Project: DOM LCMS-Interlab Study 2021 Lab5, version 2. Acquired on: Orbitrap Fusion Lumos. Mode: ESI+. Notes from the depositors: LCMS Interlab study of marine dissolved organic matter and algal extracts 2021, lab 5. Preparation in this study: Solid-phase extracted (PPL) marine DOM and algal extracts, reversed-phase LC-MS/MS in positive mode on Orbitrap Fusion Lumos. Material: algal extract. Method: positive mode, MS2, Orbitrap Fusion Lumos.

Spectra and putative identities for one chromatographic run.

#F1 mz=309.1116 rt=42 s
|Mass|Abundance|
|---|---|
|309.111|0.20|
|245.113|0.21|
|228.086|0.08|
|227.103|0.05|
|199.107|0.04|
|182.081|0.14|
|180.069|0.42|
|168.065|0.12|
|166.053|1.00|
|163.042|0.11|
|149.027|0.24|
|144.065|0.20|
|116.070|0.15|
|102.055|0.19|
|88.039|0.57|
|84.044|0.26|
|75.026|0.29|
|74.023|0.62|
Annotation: Composition C11H21N2O6S+; not identified further. Estimated probability 0.99.
Peaks: m/z 74.023 C2H4NO2+; m/z 84.044 C4H6NO+; m/z 88.039 C3H6NO2+; m/z 102.055 C4H8NO2+; m/z 116.070 C5H10NO2+; m/z 144.065 C6H10NO3+; m/z 149.027 C5H9O3S+; m/z 163.042 C6H11O3S+; m/z 166.053 C5H12NO3S+; m/z 168.065 C8H10NO3+; m/z 180.069 C6H14NO3S+; m/z 182.081 C9H12NO3+; m/z 199.107 C9H15N2O3+; m/z 227.103 C10H15N2O4+; m/z 228.086 C10H14NO5+; m/z 245.113 C10H17N2O5+; m/z 309.111 precursor

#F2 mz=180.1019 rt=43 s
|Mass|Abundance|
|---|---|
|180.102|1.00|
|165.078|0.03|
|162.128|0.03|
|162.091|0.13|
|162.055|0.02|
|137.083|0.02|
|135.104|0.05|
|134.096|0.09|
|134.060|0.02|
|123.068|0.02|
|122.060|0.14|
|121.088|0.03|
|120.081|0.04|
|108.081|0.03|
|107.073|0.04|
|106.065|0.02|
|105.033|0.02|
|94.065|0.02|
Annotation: Composition C10H14NO2+; not identified further. Estimated probability 1.00.
Peaks: m/z 94.065 C6H8N+; m/z 105.033 C7H5O+; m/z 106.065 C7H8N+; m/z 107.073 C7H9N+•; m/z 108.081 C7H10N+; m/z 120.081 C8H10N+; m/z 121.088 C8H11N+•; m/z 122.060 C7H8NO+; m/z 123.068 C7H9NO+•; m/z 134.060 C8H8NO+; m/z 134.096 C9H12N+; m/z 135.104 C9H13N+•; m/z 137.083 C8H11NO+•; m/z 162.091 C10H12NO+; m/z 165.078 C9H11NO2+•; m/z 180.102 precursor

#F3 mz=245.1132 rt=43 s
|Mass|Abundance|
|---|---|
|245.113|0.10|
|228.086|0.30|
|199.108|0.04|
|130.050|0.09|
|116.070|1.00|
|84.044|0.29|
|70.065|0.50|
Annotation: Composition C10H17N2O5+; not identified further. Estimated probability 1.00. Possibly an in-source product of F1.
Peaks: m/z 70.065 C4H8N+; m/z 84.044 C4H6NO+; m/z 116.070 C5H10NO2+; m/z 130.050 C5H8NO3+; m/z 228.086 C10H14NO5+; m/z 245.113 precursor

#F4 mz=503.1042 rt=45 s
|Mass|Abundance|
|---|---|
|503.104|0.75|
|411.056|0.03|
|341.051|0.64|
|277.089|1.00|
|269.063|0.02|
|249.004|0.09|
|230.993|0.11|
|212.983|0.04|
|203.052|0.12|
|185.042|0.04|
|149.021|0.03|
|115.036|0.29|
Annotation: Likely formula C15H28O15S ([M+Na]+, ion C15H28NaO15S+). Class: Glycerolipids. Estimated probability 0.96.
Peaks: m/z 115.036 C3H8NaO3+; m/z 230.993 C6H8NaO6S+; m/z 249.004 C6H10NaO7S+; m/z 277.089 C9H18NaO8+; m/z 341.051 C9H18NaO10S+; m/z 503.104 precursor

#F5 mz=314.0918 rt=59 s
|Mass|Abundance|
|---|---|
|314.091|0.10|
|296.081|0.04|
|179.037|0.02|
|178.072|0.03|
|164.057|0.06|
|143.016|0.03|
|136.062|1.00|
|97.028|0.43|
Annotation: Putatively 5'-Deoxy-5'-(methylsulfinyl)adenosine (C11H15N5O4S, [M+H]+): CS(=O)CC1OC(n2cnc3c(N)ncnc32)C(O)C1O.
Peaks: m/z 97.028 C5H5O2+; m/z 136.062 C5H6N5+ protonated adenine; m/z 143.016 C6H7O2S+; m/z 164.057 C6H6N5O+; m/z 178.072 C7H8N5O+; m/z 314.091 precursor

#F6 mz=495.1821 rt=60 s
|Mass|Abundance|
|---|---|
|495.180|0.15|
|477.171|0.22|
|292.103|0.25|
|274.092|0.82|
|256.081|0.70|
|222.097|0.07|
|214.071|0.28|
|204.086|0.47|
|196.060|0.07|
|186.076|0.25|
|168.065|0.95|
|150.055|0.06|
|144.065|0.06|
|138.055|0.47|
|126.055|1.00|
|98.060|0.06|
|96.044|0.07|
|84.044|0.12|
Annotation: Composition C19H31N2O13+; not identified further. Estimated probability 0.99.
Peaks: m/z 84.044 C4H6NO+; m/z 96.044 C5H6NO+; m/z 98.060 C5H8NO+; m/z 126.055 C6H8NO2+; m/z 138.055 C7H8NO2+; m/z 144.065 C6H10NO3+; m/z 150.055 C8H8NO2+; m/z 168.065 C8H10NO3+; m/z 186.076 C8H12NO4+; m/z 196.060 C9H10NO4+; m/z 204.086 C8H14NO5+; m/z 214.071 C9H12NO5+; m/z 222.097 C8H16NO6+; m/z 256.081 C11H14NO6+; m/z 274.092 C11H16NO7+; m/z 292.103 C11H18NO8+; m/z 477.171 C19H29N2O12+; m/z 495.180 precursor

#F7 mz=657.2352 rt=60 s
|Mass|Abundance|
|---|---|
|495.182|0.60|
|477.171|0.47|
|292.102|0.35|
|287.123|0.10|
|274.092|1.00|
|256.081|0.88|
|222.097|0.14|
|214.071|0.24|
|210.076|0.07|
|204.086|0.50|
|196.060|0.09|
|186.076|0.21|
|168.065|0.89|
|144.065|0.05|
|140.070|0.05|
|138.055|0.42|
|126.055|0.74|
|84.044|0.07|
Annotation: Composition C25H41N2O18+; not identified further. Class: Organooxygen compounds. Estimated probability 1.00.
Peaks: m/z 84.044 C4H6NO+; m/z 126.055 C6H8NO2+; m/z 138.055 C7H8NO2+; m/z 140.070 C7H10NO2+; m/z 144.065 C6H10NO3+; m/z 168.065 C8H10NO3+; m/z 186.076 C8H12NO4+; m/z 196.060 C9H10NO4+; m/z 204.086 C8H14NO5+; m/z 210.076 C10H12NO4+; m/z 214.071 C9H12NO5+; m/z 222.097 C8H16NO6+; m/z 256.081 C11H14NO6+; m/z 274.092 C11H16NO7+; m/z 287.123 C12H19N2O6+; m/z 292.102 C11H18NO8+; m/z 477.171 C19H29N2O12+; m/z 495.182 C19H31N2O13+

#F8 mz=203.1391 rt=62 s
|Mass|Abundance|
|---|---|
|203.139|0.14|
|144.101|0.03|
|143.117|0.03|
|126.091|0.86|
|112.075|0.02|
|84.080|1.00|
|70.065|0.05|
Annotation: Composition C9H19N2O3+; not identified further. Estimated probability 1.00.
Peaks: m/z 70.065 C4H8N+; m/z 84.080 C5H10N+; m/z 126.091 C7H12NO+; m/z 203.139 precursor

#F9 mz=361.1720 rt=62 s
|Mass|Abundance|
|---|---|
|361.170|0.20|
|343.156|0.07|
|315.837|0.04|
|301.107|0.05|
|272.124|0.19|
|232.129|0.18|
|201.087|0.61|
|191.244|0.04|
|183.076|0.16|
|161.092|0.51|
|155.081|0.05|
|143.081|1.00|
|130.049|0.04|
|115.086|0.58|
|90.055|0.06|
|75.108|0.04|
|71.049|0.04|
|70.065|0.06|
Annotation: Likely formula C14H24N4O7 ([M+H]+, ion C14H25N4O7+). Class: Carboxylic acids and derivatives. Estimated probability 0.99.
Peaks: m/z 70.065 C4H8N+; m/z 71.049 C4H7O+; m/z 90.055 C3H8NO2+; m/z 115.086 C5H11N2O+; m/z 130.049 C5H8NO3+; m/z 143.081 C6H11N2O2+; m/z 155.081 C7H11N2O2+; m/z 161.092 C6H13N2O3+; m/z 183.076 C8H11N2O3+; m/z 201.087 C8H13N2O4+; m/z 232.129 C9H18N3O4+; m/z 272.124 C11H18N3O5+; m/z 361.170 precursor
Structure candidates for C14H24N4O7 [M+H]+, most likely first: 15% CC(NC(=O)C(C)NC(=O)C(C)NC(=O)CCC(N)C(=O)O)C(=O)O (in silico); 85% none of these

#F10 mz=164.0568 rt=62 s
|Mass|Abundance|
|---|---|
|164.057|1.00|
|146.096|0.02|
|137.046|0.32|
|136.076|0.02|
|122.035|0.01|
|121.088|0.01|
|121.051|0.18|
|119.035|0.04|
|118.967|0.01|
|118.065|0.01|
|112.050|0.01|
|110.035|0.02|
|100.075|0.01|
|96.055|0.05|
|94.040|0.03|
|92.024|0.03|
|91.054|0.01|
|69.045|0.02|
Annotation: Putatively Pterin (C6H5N5O, [M+H]+): Nc1nc(=O)c2nccnc2[nH]1.
Peaks: m/z 69.045 C3H5N2+; m/z 92.024 C4H2N3+; m/z 94.040 C4H4N3+; m/z 96.055 C4H6N3+; m/z 110.035 C4H4N3O+; m/z 119.035 C5H3N4+; m/z 121.051 C5H5N4+; m/z 122.035 C5H4N3O+; m/z 137.046 C5H5N4O+; m/z 164.057 precursor

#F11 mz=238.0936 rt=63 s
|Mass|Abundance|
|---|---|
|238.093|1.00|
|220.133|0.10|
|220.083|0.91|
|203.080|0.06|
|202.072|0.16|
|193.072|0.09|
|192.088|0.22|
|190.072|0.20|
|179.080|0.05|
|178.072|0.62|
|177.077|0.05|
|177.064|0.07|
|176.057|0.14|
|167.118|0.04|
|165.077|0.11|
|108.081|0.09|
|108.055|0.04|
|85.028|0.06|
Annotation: Likely formula C9H11N5O3 ([M+H]+, ion C9H12N5O3+). Class: Pteridines and derivatives. Estimated probability 0.95.
Peaks: m/z 85.028 C4H5O2+; m/z 108.055 C5H6N3+; m/z 108.081 C7H10N+; m/z 165.077 C7H9N4O+; m/z 176.057 C7H6N5O+; m/z 177.077 C8H9N4O+; m/z 178.072 C7H8N5O+; m/z 190.072 C8H8N5O+; m/z 192.088 C8H10N5O+; m/z 193.072 C8H9N4O2+; m/z 202.072 C9H8N5O+; m/z 220.083 C9H10N5O2+; m/z 238.093 precursor
Structure candidates for C9H11N5O3 [M+H]+, most likely first: 25% Biopterin, CC(O)C(O)c1cnc2[nH]c(=N)nc(O)c2n1; 6% 2-amino-6-(2,3-dihydroxypropyl)-3H-pteridin-4-one, Nc1nc2ncc(CC(O)CO)nc2c(=O)[nH]1 (in silico); 69% none of these

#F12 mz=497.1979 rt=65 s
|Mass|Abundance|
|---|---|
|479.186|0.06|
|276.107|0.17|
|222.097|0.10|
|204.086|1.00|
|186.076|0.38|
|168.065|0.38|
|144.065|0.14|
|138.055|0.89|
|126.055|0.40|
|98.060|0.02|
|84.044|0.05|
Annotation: Neutral formula C19H32N2O13 ([M+H]+); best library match (NAG)(NAM)-None, SMILES CC(=O)NC1C(OC2C(CO)OC(O)C(NC(C)=O)C2OC(C)C(=O)O)OC(CO)C(O)C1O.
Peaks: m/z 84.044 C4H6NO+; m/z 98.060 C5H8NO+; m/z 126.055 C6H8NO2+; m/z 138.055 C7H8NO2+; m/z 144.065 C6H10NO3+; m/z 168.065 C8H10NO3+; m/z 186.076 C8H12NO4+; m/z 204.086 C8H14NO5+ HexNAc oxonium; m/z 276.107 C11H18NO7+ (piece *C1C(CO)OC(O)C(NC(C)=O)C1OC(C)C(=O)O)

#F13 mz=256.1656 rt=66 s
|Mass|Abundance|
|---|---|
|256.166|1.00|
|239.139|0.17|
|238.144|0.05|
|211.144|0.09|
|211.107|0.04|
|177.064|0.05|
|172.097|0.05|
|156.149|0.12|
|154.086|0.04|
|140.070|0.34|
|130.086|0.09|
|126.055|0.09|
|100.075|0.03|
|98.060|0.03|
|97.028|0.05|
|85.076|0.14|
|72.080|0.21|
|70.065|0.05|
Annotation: Tentative composition C12H22N3O3+. Estimated probability 0.79.
Peaks: m/z 70.065 C4H8N+; m/z 72.080 C4H10N+; m/z 85.076 C4H9N2+; m/z 97.028 C5H5O2+; m/z 98.060 C5H8NO+; m/z 100.075 C5H10NO+; m/z 126.055 C6H8NO2+; m/z 130.086 C6H12NO2+; m/z 140.070 C7H10NO2+; m/z 154.086 C8H12NO2+; m/z 156.149 C8H18N3+; m/z 172.097 C8H14NO3+; m/z 211.107 C10H15N2O3+; m/z 211.144 C11H19N2O2+; m/z 239.139 C12H19N2O3+; m/z 256.166 precursor

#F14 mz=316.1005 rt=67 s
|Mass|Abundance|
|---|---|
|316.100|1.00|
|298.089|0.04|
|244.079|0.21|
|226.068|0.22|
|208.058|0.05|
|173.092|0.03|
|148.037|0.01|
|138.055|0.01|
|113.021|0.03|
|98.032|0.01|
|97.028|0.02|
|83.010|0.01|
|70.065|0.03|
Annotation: Putatively N-Acetylmuramic Acid (C11H19NO8, [M+Na]+): CC(=O)NC1C(O)OC(CO)C(O)C1OC(C)C(=O)O. Compound class: Organic oxygen compounds > Organooxygen compounds.
Peaks: m/z 83.010 C2H4NaO2+; m/z 113.021 C3H6NaO3+; m/z 138.055 C7H8NO2+; m/z 148.037 C6H7NNaO2+; m/z 208.058 C8H11NNaO4+; m/z 226.068 C8H13NNaO5+; m/z 244.079 C8H15NNaO6+; m/z 298.089 C11H17NNaO7+; m/z 316.100 precursor

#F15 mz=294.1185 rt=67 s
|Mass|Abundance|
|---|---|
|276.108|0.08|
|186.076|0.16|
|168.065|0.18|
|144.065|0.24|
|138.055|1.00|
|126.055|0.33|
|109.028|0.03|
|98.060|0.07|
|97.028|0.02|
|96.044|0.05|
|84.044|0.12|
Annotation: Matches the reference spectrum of N-Acetylmuramic Acid. Formula C11H19NO8, ion [M+H]+, structure CC(=O)NC1C(O)OC(CO)C(O)C1OC(C)C(=O)O. (Organooxygen compounds).
Peaks: m/z 84.044 C4H6NO+; m/z 96.044 C5H6NO+; m/z 97.028 C5H5O2+; m/z 98.060 C5H8NO+; m/z 109.028 C6H5O2+; m/z 126.055 C6H8NO2+; m/z 138.055 C7H8NO2+; m/z 144.065 C6H10NO3+; m/z 168.065 C8H10NO3+; m/z 186.076 C8H12NO4+; m/z 276.108 C11H18NO7+

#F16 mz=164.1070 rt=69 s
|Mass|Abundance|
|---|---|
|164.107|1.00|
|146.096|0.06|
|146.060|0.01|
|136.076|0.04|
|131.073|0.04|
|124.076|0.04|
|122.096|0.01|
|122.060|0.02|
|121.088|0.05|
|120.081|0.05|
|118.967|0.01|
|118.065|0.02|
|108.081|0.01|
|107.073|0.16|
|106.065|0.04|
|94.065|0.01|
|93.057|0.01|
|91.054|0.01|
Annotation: Likely formula C10H13NO ([M+H]+, ion C10H14NO+). Estimated probability 0.78.
Peaks: m/z 91.054 C7H7+; m/z 94.065 C6H8N+; m/z 106.065 C7H8N+; m/z 107.073 C7H9N+•; m/z 108.081 C7H10N+; m/z 118.065 C8H8N+; m/z 120.081 C8H10N+; m/z 121.088 C8H11N+•; m/z 122.060 C7H8NO+; m/z 122.096 C8H12N+; m/z 124.076 C7H10NO+; m/z 131.073 C9H9N+•; m/z 136.076 C8H10NO+; m/z 146.096 C10H12N+; m/z 164.107 precursor

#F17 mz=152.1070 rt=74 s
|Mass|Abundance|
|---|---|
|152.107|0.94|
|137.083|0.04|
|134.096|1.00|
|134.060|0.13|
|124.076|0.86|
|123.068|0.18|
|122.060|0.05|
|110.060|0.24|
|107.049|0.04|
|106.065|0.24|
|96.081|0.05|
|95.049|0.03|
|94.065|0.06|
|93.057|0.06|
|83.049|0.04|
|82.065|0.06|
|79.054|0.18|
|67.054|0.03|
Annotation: Likely formula C9H13NO ([M+H]+, ion C9H14NO+). Estimated probability 0.91.
Peaks: m/z 79.054 C6H7+; m/z 82.065 C5H8N+; m/z 83.049 C5H7O+; m/z 94.065 C6H8N+; m/z 96.081 C6H10N+; m/z 106.065 C7H8N+; m/z 107.049 C7H7O+; m/z 110.060 C6H8NO+; m/z 122.060 C7H8NO+; m/z 123.068 C7H9NO+•; m/z 124.076 C7H10NO+; m/z 134.096 C9H12N+; m/z 152.107 precursor

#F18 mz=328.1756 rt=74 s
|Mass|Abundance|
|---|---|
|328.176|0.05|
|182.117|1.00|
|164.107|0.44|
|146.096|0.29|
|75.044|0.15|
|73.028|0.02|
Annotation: Composition C16H26NO6+; not identified further. Estimated probability 0.97.
Peaks: m/z 75.044 C3H7O2+; m/z 146.096 C10H12N+; m/z 164.107 C10H14NO+; m/z 182.117 C10H16NO2+; m/z 328.176 precursor

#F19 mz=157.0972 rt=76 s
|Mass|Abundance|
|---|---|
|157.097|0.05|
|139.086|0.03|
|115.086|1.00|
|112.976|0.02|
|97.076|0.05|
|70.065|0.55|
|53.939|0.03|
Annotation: Likely formula C7H12N2O2 ([M+H]+, ion C7H13N2O2+). Estimated probability 0.84.
Peaks: m/z 70.065 C4H8N+; m/z 97.076 C5H9N2+; m/z 115.086 C5H11N2O+; m/z 157.097 precursor
Structure candidates for C7H12N2O2 [M+H]+, most likely first: 33% CC(=O)NC1CCCNC1=O; 67% none of these

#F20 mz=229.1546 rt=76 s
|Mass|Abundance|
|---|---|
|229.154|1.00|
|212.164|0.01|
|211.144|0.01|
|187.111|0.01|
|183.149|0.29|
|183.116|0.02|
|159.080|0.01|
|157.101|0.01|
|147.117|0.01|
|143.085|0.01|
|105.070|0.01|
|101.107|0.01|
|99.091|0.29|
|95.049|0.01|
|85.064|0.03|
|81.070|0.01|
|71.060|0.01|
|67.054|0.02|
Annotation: Likely formula C11H20N2O3 ([M+H]+, ion C11H21N2O3+). Estimated probability 0.93.
Peaks: m/z 67.054 C5H7+; m/z 85.064 C5H9O+; m/z 95.049 C6H7O+; m/z 99.091 C5H11N2+; m/z 183.149 C10H19N2O+; m/z 229.154 precursor

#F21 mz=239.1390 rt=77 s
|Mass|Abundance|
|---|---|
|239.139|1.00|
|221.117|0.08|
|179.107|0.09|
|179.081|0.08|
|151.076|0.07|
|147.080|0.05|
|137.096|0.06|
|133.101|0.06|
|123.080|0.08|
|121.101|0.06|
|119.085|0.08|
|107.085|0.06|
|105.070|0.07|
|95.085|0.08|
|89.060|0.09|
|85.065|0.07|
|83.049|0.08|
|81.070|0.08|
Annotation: Tentative composition C12H19N2O3+. Estimated probability 0.82.
Peaks: m/z 81.070 C6H9+; m/z 83.049 C5H7O+; m/z 85.065 C5H9O+; m/z 95.085 C7H11+; m/z 105.070 C8H9+; m/z 107.085 C8H11+; m/z 119.085 C9H11+; m/z 121.101 C9H13+; m/z 123.080 C8H11O+; m/z 133.101 C10H13+; m/z 137.096 C9H13O+; m/z 147.080 C10H11O+; m/z 151.076 C9H11O2+; m/z 179.081 C9H11N2O2+; m/z 179.107 C11H15O2+; m/z 239.139 precursor

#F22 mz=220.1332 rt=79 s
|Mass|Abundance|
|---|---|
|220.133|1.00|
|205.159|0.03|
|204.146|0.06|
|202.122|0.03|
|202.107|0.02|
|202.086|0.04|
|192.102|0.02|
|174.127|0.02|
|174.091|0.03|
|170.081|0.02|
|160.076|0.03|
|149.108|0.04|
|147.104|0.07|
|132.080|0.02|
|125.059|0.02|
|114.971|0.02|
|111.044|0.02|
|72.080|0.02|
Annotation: Composition C13H18NO2+; not identified further. Estimated probability 0.95.
Peaks: m/z 72.080 C4H10N+; m/z 111.044 C6H7O2+; m/z 125.059 C7H9O2+; m/z 132.080 C9H10N+; m/z 147.104 C10H13N+•; m/z 160.076 C10H10NO+; m/z 174.091 C11H12NO+; m/z 174.127 C12H16N+; m/z 192.102 C11H14NO2+; m/z 202.122 C13H16NO+; m/z 220.133 precursor

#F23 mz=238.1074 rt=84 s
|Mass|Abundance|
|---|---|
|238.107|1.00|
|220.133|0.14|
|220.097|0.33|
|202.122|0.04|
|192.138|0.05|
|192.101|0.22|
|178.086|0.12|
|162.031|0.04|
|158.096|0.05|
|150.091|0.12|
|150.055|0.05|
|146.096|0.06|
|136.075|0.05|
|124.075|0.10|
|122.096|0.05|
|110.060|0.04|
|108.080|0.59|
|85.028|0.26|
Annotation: Composition C12H16NO4+; not identified further. Estimated probability 0.99.
Peaks: m/z 85.028 C4H5O2+; m/z 108.080 C7H10N+; m/z 110.060 C6H8NO+; m/z 122.096 C8H12N+; m/z 124.075 C7H10NO+; m/z 136.075 C8H10NO+; m/z 146.096 C10H12N+; m/z 150.055 C8H8NO2+; m/z 150.091 C9H12NO+; m/z 158.096 C11H12N+; m/z 178.086 C10H12NO2+; m/z 192.101 C11H14NO2+; m/z 220.097 C12H14NO3+; m/z 238.107 precursor

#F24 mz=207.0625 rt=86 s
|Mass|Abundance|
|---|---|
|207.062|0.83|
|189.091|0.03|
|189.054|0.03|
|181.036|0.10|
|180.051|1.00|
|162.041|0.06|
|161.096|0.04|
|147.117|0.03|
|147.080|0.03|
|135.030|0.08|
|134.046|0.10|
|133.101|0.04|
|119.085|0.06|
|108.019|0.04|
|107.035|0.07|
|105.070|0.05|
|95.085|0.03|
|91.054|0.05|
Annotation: Likely formula C7H6N6O2 ([M+H]+, ion C7H7N6O2+). Class: Pteridines and derivatives. Estimated probability 0.98.
Peaks: m/z 107.035 C4H3N4+; m/z 134.046 C5H4N5+; m/z 135.030 C5H3N4O+; m/z 162.041 C6H4N5O+; m/z 180.051 C6H6N5O2+; m/z 207.062 precursor
Structure candidates for C7H6N6O2 [M+H]+, most likely first: 8% 2-amino-4-oxo-3H-pteridine-7-carboxamide, NC(=O)c1cnc2c(=O)[nH]c(N)nc2n1; 8% NC(=O)c1cnc2[nH]c(N)nc(=O)c2n1 (in silico); 84% none of these

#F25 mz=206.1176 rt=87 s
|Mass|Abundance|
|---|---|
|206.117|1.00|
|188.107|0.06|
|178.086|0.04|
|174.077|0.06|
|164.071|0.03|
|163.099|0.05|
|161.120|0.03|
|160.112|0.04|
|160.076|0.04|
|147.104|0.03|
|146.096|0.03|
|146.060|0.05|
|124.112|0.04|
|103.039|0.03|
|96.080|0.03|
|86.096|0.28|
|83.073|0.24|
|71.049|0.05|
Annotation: Tentative composition C12H16NO2+. Estimated probability 0.79.
Peaks: m/z 71.049 C4H7O+; m/z 86.096 C5H12N+; m/z 96.080 C6H10N+; m/z 124.112 C8H14N+; m/z 146.060 C9H8NO+; m/z 146.096 C10H12N+; m/z 160.076 C10H10NO+; m/z 160.112 C11H14N+; m/z 161.120 C11H15N+•; m/z 163.099 C10H13NO+•; m/z 164.071 C9H10NO2+; m/z 178.086 C10H12NO2+; m/z 188.107 C12H14NO+; m/z 206.117 precursor

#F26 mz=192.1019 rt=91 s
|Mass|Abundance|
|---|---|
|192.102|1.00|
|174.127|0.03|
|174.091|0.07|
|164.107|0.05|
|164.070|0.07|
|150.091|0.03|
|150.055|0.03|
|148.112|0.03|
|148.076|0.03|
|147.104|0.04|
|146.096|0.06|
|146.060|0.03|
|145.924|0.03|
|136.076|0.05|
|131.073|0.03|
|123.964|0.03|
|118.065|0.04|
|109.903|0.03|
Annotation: Composition C11H14NO2+; not identified further. Estimated probability 0.92.
Peaks: m/z 118.065 C8H8N+; m/z 131.073 C9H9N+•; m/z 136.076 C8H10NO+; m/z 146.060 C9H8NO+; m/z 146.096 C10H12N+; m/z 147.104 C10H13N+•; m/z 148.076 C9H10NO+; m/z 148.112 C10H14N+; m/z 150.055 C8H8NO2+; m/z 150.091 C9H12NO+; m/z 164.070 C9H10NO2+; m/z 164.107 C10H14NO+; m/z 174.091 C11H12NO+; m/z 192.102 precursor

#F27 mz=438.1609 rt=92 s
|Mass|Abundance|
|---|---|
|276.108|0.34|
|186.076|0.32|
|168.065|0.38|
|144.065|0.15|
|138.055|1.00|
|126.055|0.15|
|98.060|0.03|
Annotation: Composition C17H28NO12+; not identified further. Estimated probability 1.00.
Peaks: m/z 126.055 C6H8NO2+; m/z 138.055 C7H8NO2+; m/z 144.065 C6H10NO3+; m/z 168.065 C8H10NO3+; m/z 186.076 C8H12NO4+; m/z 276.108 C11H18NO7+

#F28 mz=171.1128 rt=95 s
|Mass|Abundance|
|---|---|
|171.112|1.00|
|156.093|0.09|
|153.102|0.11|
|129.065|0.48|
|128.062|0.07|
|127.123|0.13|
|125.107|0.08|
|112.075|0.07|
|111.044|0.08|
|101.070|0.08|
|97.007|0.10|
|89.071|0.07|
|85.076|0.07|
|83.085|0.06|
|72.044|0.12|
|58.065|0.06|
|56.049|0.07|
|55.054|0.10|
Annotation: Composition C8H15N2O2+; not identified further. Estimated probability 0.98.
Peaks: m/z 55.054 C4H7+; m/z 56.049 C3H6N+; m/z 58.065 C3H8N+; m/z 72.044 C3H6NO+; m/z 83.085 C6H11+; m/z 85.076 C4H9N2+; m/z 89.071 C3H9N2O+; m/z 101.070 C4H9N2O+; m/z 111.044 C6H7O2+; m/z 112.075 C6H10NO+; m/z 125.107 C7H13N2+; m/z 127.123 C7H15N2+; m/z 129.065 C5H9N2O2+; m/z 153.102 C8H13N2O+; m/z 171.112 precursor

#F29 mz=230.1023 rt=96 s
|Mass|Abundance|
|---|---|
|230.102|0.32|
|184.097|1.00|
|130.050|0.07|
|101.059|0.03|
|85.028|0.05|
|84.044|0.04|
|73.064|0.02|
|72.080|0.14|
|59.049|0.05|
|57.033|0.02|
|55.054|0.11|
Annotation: Likely formula C10H15NO5 ([M+H]+, ion C10H16NO5+). Class: Carboxylic acids and derivatives. Estimated probability 0.82.
Peaks: m/z 55.054 C4H7+; m/z 59.049 C3H7O+; m/z 72.080 C4H10N+; m/z 85.028 C4H5O2+; m/z 130.050 C5H8NO3+; m/z 184.097 C9H14NO3+; m/z 230.102 precursor
Structure candidates for C10H15NO5 [M+H]+, most likely first: 16% CC(C)C(C(=O)O)N1C(=O)CCC1C(=O)O (in silico); 5% CC(C)C(C(=O)O)N1CC(C(=O)O)CC1=O; 79% none of these
